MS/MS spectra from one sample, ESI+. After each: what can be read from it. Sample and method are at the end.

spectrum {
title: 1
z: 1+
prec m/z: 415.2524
Mz 89.0599 Int 100 = C4H9O2+
Mz 133.0860 Int 58 = C6H13O3+
Mz 177.1123 Int 13 = C8H17O4+
Mz 171.1495 Int 8
Mz 199.1441 Int 7
Mz 86.0965 Int 7
Mz 229.1549 Int 6
Mz 217.1550 Int 5
Mz 87.0441 Int 5 = C4H7O2+
Mz 415.2512 Int 3 = C18H39O10+ precursor
}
Tentative: Nonaethylene glycol (C18H38O10, [M+H]+), OCCOCCOCCOCCOCCOCCOCCOCCOCCO, or a close isomer. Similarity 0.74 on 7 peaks. Observed at 127 s.

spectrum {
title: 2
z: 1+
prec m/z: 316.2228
Mz 157.1337 Int 100 = C8H17N2O+
Mz 86.0966 Int 81 = C5H12N+
Mz 185.1286 Int 30 = C9H17N2O2+
Mz 132.1021 Int 7 = C6H14NO2+
}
C15H30N3O4+; most likely C15H29N3O4 as [M+H]+. No structure assigned. (p = 1.00). Observed at 131 s.
Candidates for C15H29N3O4 [M+H]+, with the chance of each: Ala-Ile-Ile, CCC(C)C(NC(=O)C(NC(=O)C(C)N)C(C)CC)C(=O)O 0.08 | Ala-Ile-Leu, CCC(C)C(NC(=O)C(C)N)C(=O)NC(CC(C)C)C(=O)O 0.06 | Ala-Leu-Ile, CCC(C)C(NC(=O)C(CC(C)C)NC(=O)C(C)N)C(=O)O 0.05 | Ala-Leu-Leu, CC(C)CC(NC(=O)C(CC(C)C)NC(=O)C(C)N)C(=O)O 0.03 | something else 0.78

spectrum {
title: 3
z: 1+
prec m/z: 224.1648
Mz 224.1647 Int 100 = C13H22NO2+ precursor
Mz 206.1541 Int 93 = C13H20NO+ loss of H2O
Mz 148.1121 Int 52 = C10H14N+ loss of C3H8O2
Mz 188.1434 Int 24 = C13H18N+ loss of 2 H2O
Mz 118.0652 Int 7 = C8H8N+
Mz 120.0808 Int 6 = C8H10N+
Mz 147.1043 Int 4
Mz 146.0965 Int 4 = C10H12N+ loss of C3H10O2
Mz 103.0391 Int 4
Mz 165.1148 Int 3
Mz 132.0807 Int 3
Mz 133.0888 Int 3
}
C13H22NO2+; most likely C13H21NO2 as [M+H]+. No structure assigned. Likely class: Benzene and substituted derivatives. (p = 0.99). Observed at 132 s.
Candidates for C13H21NO2 [M+H]+, with the chance of each: 1-[N-(2-hydroxypropyl)-4-methylanilino]propan-2-ol, Cc1ccc(N(CC(C)O)CC(C)O)cc1 0.34 | 1-[N-(2-hydroxypropyl)-3-methylanilino]propan-2-ol, Cc1cccc(N(CC(C)O)CC(C)O)c1 0.15 | 1-[N-(2-hydroxypropyl)-2-methylanilino]propan-2-ol, Cc1ccccc1N(CC(C)O)CC(C)O 0.06 | something else 0.45

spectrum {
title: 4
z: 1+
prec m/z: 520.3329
Mz 89.0598 Int 100 = C4H9O2+ from *CCOCCO
Mz 133.0859 Int 73 = C6H13O3+ from *CCOCCOCCO
Mz 177.1122 Int 22 = C8H17O4+ from *CCOCCOCCOCCO
Mz 503.3058 Int 15 = C22H47O12+ loss of NH3
Mz 87.0442 Int 9 = C4H7O2+
Mz 221.1386 Int 4 = C10H21O5+ from *CCOCCOCCOCCOCCO
Mz 131.0704 Int 4 = C6H11O3+
}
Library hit: undecaethylene glycol; C22H46O12; [M+NH4]+; OCCOCCOCCOCCOCCOCCOCCOCCOCCOCCOCCO. Observed at 140 s.

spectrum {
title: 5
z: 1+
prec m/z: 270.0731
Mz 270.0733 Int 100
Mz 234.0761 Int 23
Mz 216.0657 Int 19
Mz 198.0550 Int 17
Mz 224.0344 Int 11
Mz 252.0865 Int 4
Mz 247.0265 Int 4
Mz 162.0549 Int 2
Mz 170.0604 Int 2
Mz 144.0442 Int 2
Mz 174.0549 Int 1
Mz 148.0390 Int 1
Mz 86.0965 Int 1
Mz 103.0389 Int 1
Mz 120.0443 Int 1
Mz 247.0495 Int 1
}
Not annotated. Observed at 141 s.

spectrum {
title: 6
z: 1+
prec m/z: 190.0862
Mz 130.0652 Int 100 = C9H8N+ loss of C2H4O2
Mz 144.0808 Int 69 = C10H10N+ loss of CH2O2
Mz 172.0758 Int 36 = C11H10NO+ loss of H2O
Mz 118.0652 Int 20 = C8H8N+ loss of C3H4O2
Mz 190.0865 Int 11 = C11H12NO2+ precursor
Mz 160.0759 Int 4 = C10H10NO+ loss of CH2O
}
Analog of Indolelactic acid (O=C(O)C(O)Cc1c[nH]c2ccccc12); mass difference -15.9949, -O. Formula C11H11NO2, [M+H]+. Treat the relationship as a lead only. Observed at 142 s.

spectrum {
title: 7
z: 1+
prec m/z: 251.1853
Mz 117.0911 Int 100 = C6H13O2+
Mz 251.1844 Int 21 = C12H27O5+ precursor
Mz 175.1330 Int 15 = C9H19O3+ loss of C3H8O2
Mz 193.0835 Int 11
Mz 177.0912 Int 10
Mz 117.0700 Int 9 = C9H9+
Mz 99.0804 Int 6 = C6H11O+
Mz 131.0855 Int 6 = C10H11+
Mz 91.0541 Int 4 = C7H7+
Mz 135.1014 Int 4 = C6H15O3+
Mz 159.0807 Int 3
Mz 135.0805 Int 3
Mz 193.1429 Int 3
}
C12H27O5+; most likely C12H26O5 as [M+H]+. No structure assigned. (p = 0.96). Observed at 144 s.
Candidates for C12H26O5 [M+H]+, with the chance of each: CC(O)COCC(C)OC(C)COCC(C)O 0.29 | Tetrapropylene glycol, CC(O)COC(C)COC(C)COC(C)CO 0.18 | CC(O)COC(C)COCC(C)OCC(C)O 0.17 | 1-[2-[2-(2-hydroxypropoxy)propoxy]propoxy]propan-2-ol, CC(O)COCC(C)OCC(C)OCC(C)O 0.09 | 3-[3-[3-(3-hydroxypropoxy)propoxy]propoxy]propan-1-ol, OCCCOCCCOCCCOCCCO 0.09 | something else 0.18

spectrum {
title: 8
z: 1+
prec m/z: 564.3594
Mz 89.0598 Int 100 = C4H9O2+ from *CCOCCO
Mz 133.0860 Int 69 = C6H13O3+ from *CCOCCOCCO
Mz 177.1123 Int 22 = C8H17O4+ from *CCOCCOCCOCCO
Mz 547.3325 Int 11 = C24H51O13+ loss of NH3
Mz 87.0442 Int 11 = C4H7O2+
Mz 131.0704 Int 4 = C6H11O3+
Mz 221.1392 Int 3 = C10H21O5+ from *CCOCCOCCOCCOCCO
}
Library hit: dodecaethylene glycol; C24H50O13; [M+NH4]+; OCCOCCOCCOCCOCCOCCOCCOCCOCCOCCOCCOCCO. Observed at 144 s.

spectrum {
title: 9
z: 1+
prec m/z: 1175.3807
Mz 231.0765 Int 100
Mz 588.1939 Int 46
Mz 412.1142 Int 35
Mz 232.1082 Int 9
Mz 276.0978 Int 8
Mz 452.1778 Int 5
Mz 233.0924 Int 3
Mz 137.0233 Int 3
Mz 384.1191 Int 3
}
No confident match or formula. Observed at 147 s.

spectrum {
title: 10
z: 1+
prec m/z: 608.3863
Mz 89.0598 Int 100 = C4H9O2+
Mz 133.0860 Int 69 = C6H13O3+
Mz 177.1122 Int 20 = C8H17O4+
Mz 87.0442 Int 13 = C4H7O2+
Mz 591.3591 Int 8
Mz 131.0703 Int 4
Mz 221.1384 Int 4 = C10H21O5+
Mz 175.0968 Int 3
}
[M+NH4]+ of C26H54O14. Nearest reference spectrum HO-PEG13-OH, OCCOCCOCCOCCOCCOCCOCCOCCOCCOCCOCCOCCOCCO; the fit is partial, so an isomer is as likely. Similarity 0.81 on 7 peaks. Observed at 149 s.

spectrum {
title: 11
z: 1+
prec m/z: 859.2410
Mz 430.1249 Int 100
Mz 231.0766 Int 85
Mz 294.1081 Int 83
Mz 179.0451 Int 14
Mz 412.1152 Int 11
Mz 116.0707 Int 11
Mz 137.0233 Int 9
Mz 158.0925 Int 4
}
Unknown. Observed at 152 s.

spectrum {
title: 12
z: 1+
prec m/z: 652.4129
Mz 89.0598 Int 100 = C4H9O2+
Mz 133.0860 Int 63 = C6H13O3+
Mz 177.1122 Int 21 = C8H17O4+
Mz 87.0442 Int 15 = C4H7O2+
Mz 635.3846 Int 6
Mz 131.0704 Int 5 = C6H11O3+
Mz 221.1392 Int 4 = C10H21O5+
Mz 175.0969 Int 3 = C8H15O4+
}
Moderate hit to HO-PEG14-OH, OCCOCCOCCOCCOCCOCCOCCOCCOCCOCCOCCOCCOCCOCCO; C28H58O15 as [M+NH4]+. The formula is firmer than the structure. Observed at 153 s.

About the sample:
Sample origin: Amycolatopsis
Instrument: Q-Exactive
Preparation in this study: Cell culture extracts analysed by LC-MS/MS on a Q-Exactive instrument.
Study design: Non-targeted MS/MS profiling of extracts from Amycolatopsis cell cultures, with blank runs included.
Material: cell culture extract
Method: Q-Exactive LC-MS/MS
Dataset: Amycolatopsis Extracts
Tags: Amycolatopsis, LC-MS/MS, extracts
